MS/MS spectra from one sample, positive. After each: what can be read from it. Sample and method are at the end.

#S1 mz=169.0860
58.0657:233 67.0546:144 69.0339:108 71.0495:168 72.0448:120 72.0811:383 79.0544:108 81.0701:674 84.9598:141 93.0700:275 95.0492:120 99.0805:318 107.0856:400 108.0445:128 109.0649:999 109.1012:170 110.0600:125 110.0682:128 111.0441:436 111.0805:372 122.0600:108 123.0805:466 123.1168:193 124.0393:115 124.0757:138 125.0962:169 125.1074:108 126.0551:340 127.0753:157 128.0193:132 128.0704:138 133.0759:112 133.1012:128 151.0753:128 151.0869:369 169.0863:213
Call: Composition C9H13O3+; not identified further. Estimated probability 1.00. RT = 83 s.
Fragment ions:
- m/z 169.0863 C9H13O3+ (precursor)
- m/z 151.0753 C9H11O2+ (H2O lost)
- m/z 127.0753 C7H11O2+ (C2H2O lost)
- m/z 125.0962 C8H13O+ (CO2 lost)
- m/z 123.0805 C8H11O+ (CH2O2 lost)
- m/z 111.0805 C7H11O+ (C2H2O2 lost)
- m/z 111.0441 C6H7O2+ (C3H6O lost)
- m/z 109.0649 C7H9O+ (C2H4O2 lost)
- m/z 107.0856 C8H11+ (CH2O3 lost)
- m/z 99.0805 C6H11O+ (C3H2O2 lost)
- m/z 95.0492 C6H7O+ (C3H6O2 lost)
- m/z 93.0700 C7H9+ (C2H4O3 lost)
- m/z 81.0701 C6H9+ (C3H4O3 lost)
- m/z 79.0544 C6H7+ (C3H6O3 lost)
- m/z 71.0495 C4H7O+ (C5H6O2 lost)
- m/z 69.0339 C4H5O+ (C5H8O2 lost)
- m/z 67.0546 C5H7+ (C4H6O3 lost)
Candidates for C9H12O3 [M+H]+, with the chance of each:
- methylhexahydrophthalic anhydride, CC12CCCCC1C(=O)OC2=O (0.20)
- 2-but-3-enyl-3-methoxy-2H-furan-5-one, C=CCCC1OC(=O)C=C1OC (0.11)
- 2-acetyl-5-methyl-6-oxabicyclo[3.2.0]heptan-7-one, CC(=O)C1CCC2(C)OC(=O)C12 (0.03)
- not listed (0.66)

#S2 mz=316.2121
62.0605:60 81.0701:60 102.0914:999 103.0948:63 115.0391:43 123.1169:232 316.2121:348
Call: Likely formula C16H29NO5 ([M+H]+, ion C16H30NO5+). Likely class: Fatty Acyls. Estimated probability 0.92. RT = 82 s.
Fragment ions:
- m/z 316.2121 C16H30NO5+ (precursor)
- m/z 123.1169 C9H15+ (C7H15NO5 lost)
- m/z 115.0391 C5H7O3+
- m/z 102.0914 C5H12NO+
- m/z 81.0701 C6H9+
- m/z 62.0605 C2H8NO+
Candidates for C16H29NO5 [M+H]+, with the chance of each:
- COC(=O)CCC(=O)OCCN1C(C)(C)CC(O)CC1(C)C (0.11)
- CC1(C)CC(OC(=O)CCCC(=O)O)CC(C)(C)N1CCO (in silico) (0.03)
- COC(=O)CCC(=O)OC1CC(C)(C)N(CCO)C(C)(C)C1 (in silico) (0.03)
- not listed (0.83)

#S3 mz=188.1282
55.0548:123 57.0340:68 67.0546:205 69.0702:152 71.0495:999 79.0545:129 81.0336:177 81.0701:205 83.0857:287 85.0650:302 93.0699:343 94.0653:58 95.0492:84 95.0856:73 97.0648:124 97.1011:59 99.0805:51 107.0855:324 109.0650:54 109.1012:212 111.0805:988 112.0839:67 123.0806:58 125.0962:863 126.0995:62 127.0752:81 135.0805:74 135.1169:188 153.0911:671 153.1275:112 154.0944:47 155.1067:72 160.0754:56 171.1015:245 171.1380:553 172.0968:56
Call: Likely formula C9H14O3 ([M+NH4]+, ion C9H18NO3+). Estimated probability 0.90. RT = 86 s.
Fragment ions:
- m/z 172.0968 C8H14NO3+ (CH4 lost)
- m/z 171.1015 C9H15O3+ (NH3 lost)
- m/z 153.0911 C9H13O2+ (H2O + NH3 lost)
- m/z 135.0805 C9H11O+ (2 H2O + NH3 lost)
- m/z 127.0752 C7H11O2+ (C2H7NO lost)
- m/z 125.0962 C8H13O+ (CH5NO2 lost)
- m/z 123.0806 C8H11O+ (CH7NO2 lost)
- m/z 111.0805 C7H11O+ (C2H7NO2 lost)
- m/z 109.1012 C8H13+ (CH5NO3 lost)
- m/z 109.0650 C7H9O+ (C2H9NO2 lost)
- m/z 107.0855 C8H11+ (CH7NO3 lost)
- m/z 99.0805 C6H11O+ (C3H7NO2 lost)
- m/z 97.1011 C7H13+ (C2H5NO3 lost)
- m/z 97.0648 C6H9O+ (C3H9NO2 lost)
- m/z 95.0856 C7H11+ (C2H7NO3 lost)
- m/z 95.0492 C6H7O+ (C3H11NO2 lost)
- m/z 93.0699 C7H9+ (C2H9NO3 lost)
- m/z 85.0650 C5H9O+ (C4H9NO2 lost)
- m/z 83.0857 C6H11+ (C3H7NO3 lost)
- m/z 81.0701 C6H9+ (C3H9NO3 lost)
- m/z 81.0336 C5H5O+ (C4H13NO2 lost)
- m/z 79.0545 C6H7+ (C3H11NO3 lost)
- m/z 71.0495 C4H7O+ (C5H11NO2 lost)
- m/z 69.0702 C5H9+ (C4H9NO3 lost)
- m/z 67.0546 C5H7+ (C4H11NO3 lost)
- m/z 57.0340 C3H5O+ (C6H13NO2 lost)
- m/z 55.0548 C4H7+ (C5H11NO3 lost)

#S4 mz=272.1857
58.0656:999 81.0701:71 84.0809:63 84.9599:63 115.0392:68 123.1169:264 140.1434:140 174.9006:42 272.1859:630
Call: Likely formula C14H25NO4 ([M+H]+, ion C14H26NO4+). Likely class: Fatty Acyls. Estimated probability 0.96. RT = 82 s.
Fragment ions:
- m/z 272.1859 C14H26NO4+ (precursor)
- m/z 140.1434 C9H18N+ (C5H8O4 lost)
- m/z 123.1169 C9H15+ (C5H11NO4 lost)
- m/z 115.0392 C5H7O3+ (C9H19NO lost)
- m/z 84.0809 C5H10N+ (C9H16O4 lost)
- m/z 81.0701 C6H9+ (C8H17NO4 lost)
- m/z 58.0656 C3H8N+
Candidates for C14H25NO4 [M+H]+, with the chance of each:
- COC(=O)CCC(=O)OC1CC(C)(C)NC(C)(C)C1 (0.25)
- CC1(C)CC(OC(=O)CCCC(=O)O)CC(C)(C)N1 (0.23)
- CC(CC(=O)OC1CC(C)(C)NC(C)(C)C1)C(=O)O (0.04)
- not listed (0.48)

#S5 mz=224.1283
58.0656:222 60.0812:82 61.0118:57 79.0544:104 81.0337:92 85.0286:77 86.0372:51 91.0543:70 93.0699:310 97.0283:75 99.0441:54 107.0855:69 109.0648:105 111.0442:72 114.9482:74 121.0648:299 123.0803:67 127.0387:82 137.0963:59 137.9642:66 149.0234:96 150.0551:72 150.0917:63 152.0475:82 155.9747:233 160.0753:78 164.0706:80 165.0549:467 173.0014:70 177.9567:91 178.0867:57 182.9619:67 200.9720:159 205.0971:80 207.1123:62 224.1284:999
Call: Composition C12H18NO3+; not identified further. Estimated probability 1.00. RT = 79 s.
Fragment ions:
- m/z 224.1284 C12H18NO3+ (precursor)
- m/z 178.0867 C10H12NO2+ (C2H6O lost)
- m/z 165.0549 C9H9O3+ (C3H9N lost)
- m/z 164.0706 C9H10NO2+ (C3H8O lost)
- m/z 160.0753 C10H10NO+ (C2H8O2 lost)
- m/z 152.0475 C8H8O3+•
- m/z 150.0917 C9H12NO+ (C3H6O2 lost)
- m/z 150.0551 C8H8NO2+ (C4H10O lost)
- m/z 137.0963 C9H13O+ (C3H5NO2 lost)
- m/z 127.0387 C6H7O3+ (C6H11N lost)
- m/z 123.0803 C8H11O+ (C4H7NO2 lost)
- m/z 121.0648 C8H9O+ (C4H9NO2 lost)
- m/z 111.0442 C6H7O2+ (C6H11NO lost)
- m/z 109.0648 C7H9O+ (C5H9NO2 lost)
- m/z 107.0855 C8H11+ (C4H7NO3 lost)
- m/z 99.0441 C5H7O2+ (C7H11NO lost)
- m/z 97.0283 C5H5O2+ (C7H13NO lost)
- m/z 93.0699 C7H9+ (C5H9NO3 lost)
- m/z 91.0543 C7H7+ (C5H11NO3 lost)
- m/z 85.0286 C4H5O2+ (C8H13NO lost)
- m/z 81.0337 C5H5O+ (C7H13NO2 lost)
- m/z 79.0544 C6H7+ (C6H11NO3 lost)
- m/z 60.0812 C3H10N+ (C9H8O3 lost)
- m/z 58.0656 C3H8N+ (C9H10O3 lost)

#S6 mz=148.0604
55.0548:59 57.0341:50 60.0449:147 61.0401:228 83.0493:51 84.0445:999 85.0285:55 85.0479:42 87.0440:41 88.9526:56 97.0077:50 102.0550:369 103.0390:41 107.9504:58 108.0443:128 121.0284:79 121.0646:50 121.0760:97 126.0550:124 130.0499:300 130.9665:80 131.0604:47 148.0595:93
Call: Best structure, with high confidence: glutamic acid, NC(CCC(=O)O)C(=O)O (C5H9NO4, [M+H]+). Likely class: Carboxylic acids and derivatives. Estimated probability 0.92. RT = 96 s.
Fragment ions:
- m/z 148.0595 C5H10NO4+ (precursor)
- m/z 130.0499 C5H8NO3+ (H2O lost)
- m/z 103.0390 C4H7O3+ (CH3NO lost)
- m/z 102.0550 C4H8NO2+ (CH2O2 lost)
- m/z 87.0440 C4H7O2+ (CH3NO2 lost)
- m/z 85.0285 C4H5O2+ (CH5NO2 lost)
- m/z 84.0445 C4H6NO+ (CH2O2 + H2O lost)
- m/z 60.0449 C2H6NO+ (C3H4O3 lost)
- m/z 57.0341 C3H5O+ (C2H5NO3 lost)
- m/z 55.0548 C4H7+ (CH3NO4 lost)
Candidates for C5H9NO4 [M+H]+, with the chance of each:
- glutamic acid, NC(CCC(=O)O)C(=O)O (0.92)
- not listed (0.08)

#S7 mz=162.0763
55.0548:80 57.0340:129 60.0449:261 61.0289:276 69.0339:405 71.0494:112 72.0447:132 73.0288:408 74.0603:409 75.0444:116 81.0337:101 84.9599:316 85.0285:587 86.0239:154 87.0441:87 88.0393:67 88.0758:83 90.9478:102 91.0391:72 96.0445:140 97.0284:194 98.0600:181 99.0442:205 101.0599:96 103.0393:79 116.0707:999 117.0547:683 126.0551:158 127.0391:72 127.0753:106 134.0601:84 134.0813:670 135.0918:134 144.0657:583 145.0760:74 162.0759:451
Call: Composition C6H12NO4+; not identified further. Estimated probability 1.00. RT = 104 s.
Fragment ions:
- m/z 162.0759 C6H12NO4+ (precursor)
- m/z 144.0657 C6H10NO3+ (H2O lost)
- m/z 134.0813 C5H12NO3+ (CO lost)
- m/z 127.0391 C6H7O3+ (H2O + NH3 lost)
- m/z 126.0551 C6H8NO2+ (2 H2O lost)
- m/z 117.0547 C5H9O3+ (CH3NO lost)
- m/z 116.0707 C5H10NO2+ (CH2O2 lost)
- m/z 103.0393 C4H7O3+ (C2H5NO lost)
- m/z 101.0599 C5H9O2+ (CH3NO2 lost)
- m/z 99.0442 C5H7O2+ (CH5NO2 lost)
- m/z 98.0600 C5H8NO+ (CH2O2 + H2O lost)
- m/z 97.0284 C5H5O2+ (CH7NO2 lost)
- m/z 96.0445 C5H6NO+ (CH6O3 lost)
- m/z 91.0391 C3H7O3+ (C3H5NO lost)
- m/z 88.0758 C4H10NO+ (C2H2O3 lost)
- m/z 88.0393 C3H6NO2+ (C3H6O2 lost)
- m/z 87.0441 C4H7O2+ (C2H5NO2 lost)
- m/z 86.0239 C3H4NO2+ (C3H8O2 lost)
- m/z 85.0285 C4H5O2+ (C2H7NO2 lost)
- m/z 81.0337 C5H5O+ (CH7NO3 lost)
- m/z 75.0444 C3H7O2+ (C3H5NO2 lost)
- m/z 74.0603 C3H8NO+ (C3H4O3 lost)
- m/z 73.0288 C3H5O2+ (C3H7NO2 lost)
- m/z 72.0447 C3H6NO+ (C3H6O3 lost)
- m/z 71.0494 C4H7O+ (C2H5NO3 lost)
- m/z 69.0339 C4H5O+ (C2H7NO3 lost)
- m/z 61.0289 C2H5O2+ (C4H7NO2 lost)
- m/z 60.0449 C2H6NO+ (C4H6O3 lost)
- m/z 57.0340 C3H5O+ (C3H7NO3 lost)
- m/z 55.0548 C4H7+ (C2H5NO4 lost)

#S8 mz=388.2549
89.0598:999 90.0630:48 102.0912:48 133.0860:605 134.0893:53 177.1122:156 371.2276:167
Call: Octaethylene glycol, OCCOCCOCCOCCOCCOCCOCCOCCO or a close isomer (C16H34O9, [M+NH4]+). Estimated probability 0.91. RT = 85 s.
Fragment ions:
- m/z 371.2276 C16H35O9+ (NH3 lost)
- m/z 177.1122 C8H17O4+
- m/z 133.0860 C6H13O3+
- m/z 89.0598 C4H9O2+
Candidates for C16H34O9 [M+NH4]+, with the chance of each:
- Octaethylene glycol, OCCOCCOCCOCCOCCOCCOCCOCCO (0.45)
- not listed (0.55)

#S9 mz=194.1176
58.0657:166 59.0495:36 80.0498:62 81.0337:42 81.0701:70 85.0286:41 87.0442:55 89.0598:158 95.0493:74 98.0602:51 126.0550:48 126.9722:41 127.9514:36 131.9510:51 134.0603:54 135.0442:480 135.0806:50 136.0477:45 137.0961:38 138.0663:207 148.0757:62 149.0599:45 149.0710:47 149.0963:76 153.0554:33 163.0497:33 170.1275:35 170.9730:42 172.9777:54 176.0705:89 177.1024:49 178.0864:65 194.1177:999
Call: Composition C11H16NO2+; not identified further. Estimated probability 0.94. RT = 87 s.
Fragment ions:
- m/z 194.1177 C11H16NO2+ (precursor)
- m/z 178.0864 C10H12NO2+ (CH4 lost)
- m/z 149.0963 C10H13O+ (CH3NO lost)
- m/z 149.0599 C9H9O2+ (C2H7N lost)
- m/z 148.0757 C9H10NO+ (C2H6O lost)
- m/z 137.0961 C9H13O+ (C2H3NO lost)
- m/z 135.0806 C9H11O+ (C2H5NO lost)
- m/z 135.0442 C8H7O2+ (C3H9N lost)
- m/z 134.0603 C8H8NO+ (C3H8O lost)
- m/z 126.0550 C6H8NO2+ (C5H8 lost)
- m/z 98.0602 C5H8NO+ (C6H8O lost)
- m/z 95.0493 C6H7O+ (C5H9NO lost)
- m/z 87.0442 C4H7O2+ (C7H9N lost)
- m/z 85.0286 C4H5O2+ (C7H11N lost)
- m/z 81.0701 C6H9+ (C5H7NO2 lost)
- m/z 81.0337 C5H5O+ (C6H11NO lost)
- m/z 80.0498 C5H6N+ (C6H10O2 lost)
- m/z 59.0495 C3H7O+ (C8H9NO lost)
- m/z 58.0657 C3H8N+ (C8H8O2 lost)

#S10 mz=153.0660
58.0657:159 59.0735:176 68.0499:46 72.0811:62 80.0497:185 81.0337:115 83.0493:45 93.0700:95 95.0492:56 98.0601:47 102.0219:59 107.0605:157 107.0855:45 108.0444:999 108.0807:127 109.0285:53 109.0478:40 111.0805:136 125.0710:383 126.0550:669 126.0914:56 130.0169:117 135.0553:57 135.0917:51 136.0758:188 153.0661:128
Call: Likely formula C7H8N2O2 ([M+H]+, ion C7H9N2O2+). Estimated probability 0.85. RT = 86 s.
Fragment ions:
- m/z 153.0661 C7H9N2O2+ (precursor)
- m/z 135.0553 C7H7N2O+ (H2O lost)
- m/z 126.0550 C6H8NO2+ (HCN lost)
- m/z 125.0710 C6H9N2O+ (CO lost)
- m/z 109.0285 C6H5O2+ (CH4N2 lost)
- m/z 108.0444 C6H6NO+ (CH3NO lost)
- m/z 107.0605 C6H7N2+ (CH2O2 lost)
- m/z 98.0601 C5H8NO+ (C2HNO lost)
- m/z 95.0492 C6H7O+ (CH2N2O lost)
- m/z 83.0493 C5H7O+ (C2H2N2O lost)
- m/z 81.0337 C5H5O+ (C2H4N2O lost)
- m/z 80.0497 C5H6N+ (C2H3NO2 lost)
- m/z 68.0499 C4H6N+ (C3H3NO2 lost)

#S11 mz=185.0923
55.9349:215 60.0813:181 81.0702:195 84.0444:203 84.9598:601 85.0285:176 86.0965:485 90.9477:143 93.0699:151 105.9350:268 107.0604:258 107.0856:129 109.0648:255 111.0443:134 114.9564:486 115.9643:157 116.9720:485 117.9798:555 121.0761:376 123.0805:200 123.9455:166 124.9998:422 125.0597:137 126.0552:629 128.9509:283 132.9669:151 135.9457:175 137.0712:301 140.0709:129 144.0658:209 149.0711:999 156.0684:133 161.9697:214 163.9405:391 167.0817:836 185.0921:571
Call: Composition C8H13N2O3+; not identified further. Estimated probability 0.97. RT = 77 s.
Fragment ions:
- m/z 185.0921 C8H13N2O3+ (precursor)
- m/z 167.0817 C8H11N2O2+ (H2O lost)
- m/z 149.0711 C8H9N2O+ (2 H2O lost)
- m/z 144.0658 C6H10NO3+ (C2H3N lost)
- m/z 140.0709 C7H10NO2+ (CH3NO lost)
- m/z 137.0712 C7H9N2O+ (CH4O2 lost)
- m/z 126.0552 C6H8NO2+ (C2H5NO lost)
- m/z 125.0597 C7H9O2+ (CH4N2O lost)
- m/z 121.0761 C7H9N2+ (CH2O2 + H2O lost)
- m/z 111.0443 C6H7O2+ (C2H6N2O lost)
- m/z 109.0648 C7H9O+ (CH4N2O2 lost)
- m/z 107.0604 C6H7N2+ (C2H6O3 lost)
- m/z 93.0699 C7H9+ (CH4N2O3 lost)
- m/z 86.0965 C5H12N+ (C3HNO3 lost)
- m/z 85.0285 C4H5O2+ (C4H8N2O lost)
- m/z 84.0444 C4H6NO+ (C4H7NO2 lost)
- m/z 81.0702 C6H9+ (C2H4N2O3 lost)
- m/z 60.0813 C3H10N+ (C5H3NO3 lost)
Candidates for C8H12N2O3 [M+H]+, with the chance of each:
- 4-pyrazin-2-ylbutane-1,2,3-triol, OCC(O)C(O)Cc1cnccn1 (0.22)
- 3-[3-(hydroxymethyl)pyrazin-2-yl]propane-1,2-diol, OCc1nccnc1CC(O)CO (0.06)
- not listed (0.72)

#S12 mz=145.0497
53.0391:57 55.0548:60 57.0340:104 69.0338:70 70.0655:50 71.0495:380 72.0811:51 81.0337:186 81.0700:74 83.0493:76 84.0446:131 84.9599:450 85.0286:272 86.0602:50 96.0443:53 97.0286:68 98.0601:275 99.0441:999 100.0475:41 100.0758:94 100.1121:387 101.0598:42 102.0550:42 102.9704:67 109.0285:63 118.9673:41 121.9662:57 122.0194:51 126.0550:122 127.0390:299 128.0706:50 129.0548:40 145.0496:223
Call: Composition C6H9O4+; not identified further. Estimated probability 1.00. RT = 80 s.
Fragment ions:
- m/z 145.0496 C6H9O4+ (precursor)
- m/z 127.0390 C6H7O3+ (H2O lost)
- m/z 109.0285 C6H5O2+ (2 H2O lost)
- m/z 101.0598 C5H9O2+ (CO2 lost)
- m/z 99.0441 C5H7O2+ (CH2O2 lost)
- m/z 97.0286 C5H5O2+ (CH4O2 lost)
- m/z 85.0286 C4H5O2+ (C2H4O2 lost)
- m/z 83.0493 C5H7O+ (CH2O3 lost)
- m/z 81.0337 C5H5O+ (CH2O2 + H2O lost)
- m/z 71.0495 C4H7O+ (C2H2O3 lost)
- m/z 69.0338 C4H5O+ (C2H4O3 lost)
- m/z 57.0340 C3H5O+ (C3H4O3 lost)
- m/z 55.0548 C4H7+ (C2H2O4 lost)
- m/z 53.0391 C4H5+ (C2H4O4 lost)

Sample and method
Sample origin: Homo sapiens
MS platform: Q Exactive
This injection: material: human milk
